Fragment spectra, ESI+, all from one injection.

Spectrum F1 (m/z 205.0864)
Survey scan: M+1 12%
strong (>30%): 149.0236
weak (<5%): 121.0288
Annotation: Composition C12H13O3+; not identified further. (p = 1.00). RT = 754 s Collision energy 30.
Fragment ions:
- 149.0236 = C8H5O3+ (C4H8 lost)

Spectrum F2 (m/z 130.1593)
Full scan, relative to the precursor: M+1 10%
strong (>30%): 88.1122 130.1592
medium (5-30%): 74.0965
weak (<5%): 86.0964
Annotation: Composition C8H20N+; not identified further. Likely class: Organonitrogen compounds. (p = 1.00). RT = 762 s Collision energy 30.
Fragment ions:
- 74.0965 = C4H12N+ (C4H8 lost)
- 88.1122 = C5H14N+ (C3H6 lost)
- 130.1592 = precursor

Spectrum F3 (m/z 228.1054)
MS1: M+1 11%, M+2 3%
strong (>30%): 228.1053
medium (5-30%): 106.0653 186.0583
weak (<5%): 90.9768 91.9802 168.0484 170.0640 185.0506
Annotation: Formula C11H17NO2S ([M+H]+), rings plus double bonds: 4. No structure assigned. RT = 762 s Collision energy 30.
Fragment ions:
- 91.9802 = CH2NO2S+
- 106.0653 = C7H8N+
- 168.0484 = C8H10NOS+ (C3H8O lost)
- 170.0640 = C8H12NOS+ (C3H6O lost)
- 185.0506 = C8H11NO2S+•
- 186.0583 = C8H12NO2S+ (C3H6 lost)
- 228.1053 = precursor

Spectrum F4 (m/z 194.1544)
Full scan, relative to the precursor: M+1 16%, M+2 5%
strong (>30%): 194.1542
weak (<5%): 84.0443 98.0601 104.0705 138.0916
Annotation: Composition C12H20NO+; not identified further. (p = 0.96). RT = 754 s Collision energy 30.
Fragment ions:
- 84.0443 = C4H6NO+
- 98.0601 = C5H8NO+ (C7H12 lost)
- 138.0916 = C8H12NO+ (C4H8 lost)
- 194.1542 = precursor

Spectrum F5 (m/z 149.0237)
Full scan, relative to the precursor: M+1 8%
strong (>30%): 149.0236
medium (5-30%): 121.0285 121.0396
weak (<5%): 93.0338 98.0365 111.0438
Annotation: Composition C8H5O3+; not identified further. (p = 1.00). RT = 767 s Collision energy 30.
Fragment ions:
- 93.0338 = C6H5O+ (C2O2 lost)
- 121.0285 = C7H5O2+ (CO lost)
- 149.0236 = precursor

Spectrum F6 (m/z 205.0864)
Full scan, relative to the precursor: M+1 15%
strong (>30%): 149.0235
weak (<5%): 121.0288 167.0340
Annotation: Composition C12H13O3+; not identified further. Possibly formed in the source. (p = 0.99). RT = 765 s Collision energy 30.
Fragment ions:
- 149.0235 = C8H5O3+ (C4H8 lost)

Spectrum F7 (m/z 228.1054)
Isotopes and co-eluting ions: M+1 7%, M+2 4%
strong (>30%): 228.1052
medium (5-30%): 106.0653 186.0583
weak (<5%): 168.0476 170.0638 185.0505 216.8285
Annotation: Ion C11H18NO2S+; neutral C11H17NO2S, RDBE 4; structure open. RT = 755 s Collision energy 30.
Fragment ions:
- 106.0653 = C7H8N+
- 168.0476 = C8H10NOS+ (C3H8O lost)
- 170.0638 = C8H12NOS+ (C3H6O lost)
- 185.0505 = C8H11NO2S+•
- 186.0583 = C8H12NO2S+ (C3H6 lost)
- 228.1052 = precursor

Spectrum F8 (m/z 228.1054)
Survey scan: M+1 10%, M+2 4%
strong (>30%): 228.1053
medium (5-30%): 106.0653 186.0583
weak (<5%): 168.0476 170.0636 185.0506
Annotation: Formula only (level 4): C11H17NO2S, [M+H]+. RT = 758 s Collision energy 30.
Fragment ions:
- 106.0653 = C7H8N+
- 168.0476 = C8H10NOS+ (C3H8O lost)
- 170.0636 = C8H12NOS+ (C3H6O lost)
- 185.0506 = C8H11NO2S+•
- 186.0583 = C8H12NO2S+ (C3H6 lost)
- 228.1053 = precursor

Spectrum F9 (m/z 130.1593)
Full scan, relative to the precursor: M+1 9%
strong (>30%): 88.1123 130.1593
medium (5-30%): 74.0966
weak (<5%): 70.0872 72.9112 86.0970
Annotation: Composition C8H20N+; not identified further. Likely class: Organonitrogen compounds. (p = 1.00). RT = 759 s Collision energy 30.
Fragment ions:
- 74.0966 = C4H12N+ (C4H8 lost)
- 88.1123 = C5H14N+ (C3H6 lost)
- 130.1593 = precursor

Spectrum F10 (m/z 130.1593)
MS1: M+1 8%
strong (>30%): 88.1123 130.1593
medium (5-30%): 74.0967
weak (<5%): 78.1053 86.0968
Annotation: Composition C8H20N+; not identified further. Likely class: Organonitrogen compounds. (p = 1.00). RT = 756 s Collision energy 30.
Fragment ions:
- 74.0967 = C4H12N+ (C4H8 lost)
- 88.1123 = C5H14N+ (C3H6 lost)
- 130.1593 = precursor

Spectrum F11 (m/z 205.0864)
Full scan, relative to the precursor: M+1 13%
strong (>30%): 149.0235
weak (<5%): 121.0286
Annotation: Composition C12H13O3+; not identified further. (p = 1.00). RT = 759 s Collision energy 30.
Structure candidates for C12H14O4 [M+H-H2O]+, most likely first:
- Monobutyl phthalate, CCCCOC(=O)c1ccccc1C(=O)O (0.10)
- other (0.90)
Fragment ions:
- 149.0235 = C8H5O3+ (C4H8 lost)

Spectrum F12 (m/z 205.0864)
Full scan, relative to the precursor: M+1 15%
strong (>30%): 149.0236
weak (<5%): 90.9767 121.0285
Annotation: Composition C12H13O3+; not identified further. (p = 0.94). RT = 768 s Collision energy 30.
Fragment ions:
- 149.0236 = C8H5O3+ (C4H8 lost)

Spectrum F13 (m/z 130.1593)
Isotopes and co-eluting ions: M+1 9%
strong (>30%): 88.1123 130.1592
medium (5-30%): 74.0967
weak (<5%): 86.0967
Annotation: Composition C8H20N+; not identified further. Likely class: Organonitrogen compounds. (p = 1.00). RT = 754 s Collision energy 30.
Fragment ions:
- 74.0967 = C4H12N+ (C4H8 lost)
- 88.1123 = C5H14N+ (C3H6 lost)
- 130.1592 = precursor

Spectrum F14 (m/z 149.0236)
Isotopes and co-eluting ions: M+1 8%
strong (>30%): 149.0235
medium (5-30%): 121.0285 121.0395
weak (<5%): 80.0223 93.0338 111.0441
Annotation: Composition C8H5O3+; not identified further. (p = 1.00). RT = 762 s Collision energy 30.
Fragment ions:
- 93.0338 = C6H5O+ (C2O2 lost)
- 121.0285 = C7H5O2+ (CO lost)
- 149.0235 = precursor

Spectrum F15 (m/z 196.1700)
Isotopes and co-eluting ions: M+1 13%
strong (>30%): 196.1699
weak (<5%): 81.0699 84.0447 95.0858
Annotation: Composition C12H22NO+; not identified further. (p = 1.00). RT = 759 s Collision energy 30.
Fragment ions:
- 81.0699 = C6H9+
- 84.0447 = C4H6NO+
- 95.0858 = C7H11+
- 196.1699 = precursor

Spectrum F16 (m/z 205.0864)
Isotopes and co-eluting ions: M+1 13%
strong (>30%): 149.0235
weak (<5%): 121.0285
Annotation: Composition C12H13O3+; not identified further. (p = 0.97). RT = 757 s Collision energy 30.
Fragment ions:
- 149.0235 = C8H5O3+ (C4H8 lost)

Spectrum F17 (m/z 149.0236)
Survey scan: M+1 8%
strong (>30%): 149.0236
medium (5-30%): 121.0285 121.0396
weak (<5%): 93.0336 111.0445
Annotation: Composition C8H5O3+; not identified further. (p = 1.00). RT = 759 s Collision energy 30.
Fragment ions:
- 93.0336 = C6H5O+ (C2O2 lost)
- 121.0285 = C7H5O2+ (CO lost)
- 149.0236 = precursor

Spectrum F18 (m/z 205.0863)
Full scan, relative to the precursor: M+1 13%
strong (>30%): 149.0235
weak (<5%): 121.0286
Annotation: Composition C12H13O3+; not identified further. Possibly formed in the source. (p = 0.97). RT = 762 s Collision energy 30.
Fragment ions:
- 149.0235 = C8H5O3+ (C4H8 lost)

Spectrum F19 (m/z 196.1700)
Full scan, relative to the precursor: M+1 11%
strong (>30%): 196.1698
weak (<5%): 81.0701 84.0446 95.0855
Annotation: Composition C12H22NO+; not identified further. (p = 1.00). RT = 762 s Collision energy 30.
Fragment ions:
- 81.0701 = C6H9+
- 84.0446 = C4H6NO+
- 95.0855 = C7H11+
- 196.1698 = precursor

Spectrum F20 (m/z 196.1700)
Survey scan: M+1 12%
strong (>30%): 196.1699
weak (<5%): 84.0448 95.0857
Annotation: Composition C12H22NO+; not identified further. (p = 0.99). RT = 764 s Collision energy 30.
Fragment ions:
- 84.0448 = C4H6NO+
- 95.0857 = C7H11+
- 196.1699 = precursor

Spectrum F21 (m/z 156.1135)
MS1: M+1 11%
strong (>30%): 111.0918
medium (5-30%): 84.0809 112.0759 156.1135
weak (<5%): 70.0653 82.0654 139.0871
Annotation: Likely formula C7H13N3O ([M+H]+, ion C7H14N3O+). Likely class: Carboxylic acids and derivatives. (p = 0.71). RT = 764 s Collision energy 30.
Fragment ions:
- 84.0809 = C5H10N+ (C2H4N2O lost)
- 111.0918 = C6H11N2+ (CH3NO lost)
- 112.0759 = C6H10NO+ (CH4N2 lost)
- 156.1135 = precursor

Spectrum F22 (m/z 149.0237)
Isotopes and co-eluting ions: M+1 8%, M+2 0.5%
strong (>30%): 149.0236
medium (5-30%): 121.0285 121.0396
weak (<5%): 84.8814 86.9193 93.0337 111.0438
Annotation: Composition C8H5O3+; not identified further. (p = 1.00). RT = 754 s Collision energy 30.
Fragment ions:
- 93.0337 = C6H5O+ (C2O2 lost)
- 121.0285 = C7H5O2+ (CO lost)
- 149.0236 = precursor

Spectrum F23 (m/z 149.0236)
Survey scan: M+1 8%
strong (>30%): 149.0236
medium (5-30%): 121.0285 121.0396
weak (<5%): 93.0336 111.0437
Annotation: Composition C8H5O3+; not identified further. (p = 1.00). RT = 756 s Collision energy 30.
Fragment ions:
- 93.0336 = C6H5O+ (C2O2 lost)
- 121.0285 = C7H5O2+ (CO lost)
- 149.0236 = precursor

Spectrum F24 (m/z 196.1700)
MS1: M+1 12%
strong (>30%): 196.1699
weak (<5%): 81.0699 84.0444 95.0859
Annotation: Composition C12H22NO+; not identified further. (p = 1.00). RT = 754 s Collision energy 30.
Fragment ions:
- 81.0699 = C6H9+
- 84.0444 = C4H6NO+
- 95.0859 = C7H11+
- 196.1699 = precursor

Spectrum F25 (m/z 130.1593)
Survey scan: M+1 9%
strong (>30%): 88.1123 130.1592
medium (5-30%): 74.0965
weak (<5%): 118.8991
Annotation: Composition C8H20N+; not identified further. Likely class: Organonitrogen compounds. (p = 1.00). RT = 764 s Collision energy 30.
Fragment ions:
- 74.0965 = C4H12N+ (C4H8 lost)
- 88.1123 = C5H14N+ (C3H6 lost)
- 130.1592 = precursor

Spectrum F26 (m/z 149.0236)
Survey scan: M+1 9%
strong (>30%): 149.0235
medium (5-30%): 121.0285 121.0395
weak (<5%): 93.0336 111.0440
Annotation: Composition C8H5O3+; not identified further. (p = 1.00). RT = 764 s Collision energy 30.
Fragment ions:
- 93.0336 = C6H5O+ (C2O2 lost)
- 121.0285 = C7H5O2+ (CO lost)
- 149.0235 = precursor

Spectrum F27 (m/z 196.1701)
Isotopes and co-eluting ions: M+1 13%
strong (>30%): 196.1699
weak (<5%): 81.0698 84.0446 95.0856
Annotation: Composition C12H22NO+; not identified further. (p = 1.00). RT = 767 s Collision energy 30.
Fragment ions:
- 81.0698 = C6H9+
- 84.0446 = C4H6NO+
- 95.0856 = C7H11+
- 196.1699 = precursor

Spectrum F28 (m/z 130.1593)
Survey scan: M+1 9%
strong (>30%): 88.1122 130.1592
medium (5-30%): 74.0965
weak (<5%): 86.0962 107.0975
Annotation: Composition C8H20N+; not identified further. Likely class: Organonitrogen compounds. (p = 1.00). RT = 767 s Collision energy 30.
Fragment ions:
- 74.0965 = C4H12N+ (C4H8 lost)
- 88.1122 = C5H14N+ (C3H6 lost)
- 130.1592 = precursor

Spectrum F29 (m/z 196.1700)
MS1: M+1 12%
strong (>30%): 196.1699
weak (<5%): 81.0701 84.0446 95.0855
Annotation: Composition C12H22NO+; not identified further. (p = 1.00). RT = 757 s Collision energy 30.
Fragment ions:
- 81.0701 = C6H9+
- 84.0446 = C4H6NO+
- 95.0855 = C7H11+
- 196.1699 = precursor

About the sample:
Organism: Arabidopsis thaliana
Acquired on: Thermo Q Exactive HF hybrid Orbitrap
Run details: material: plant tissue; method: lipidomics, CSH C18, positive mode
Study: Arabidopsis Nit1 knockout metabolomics
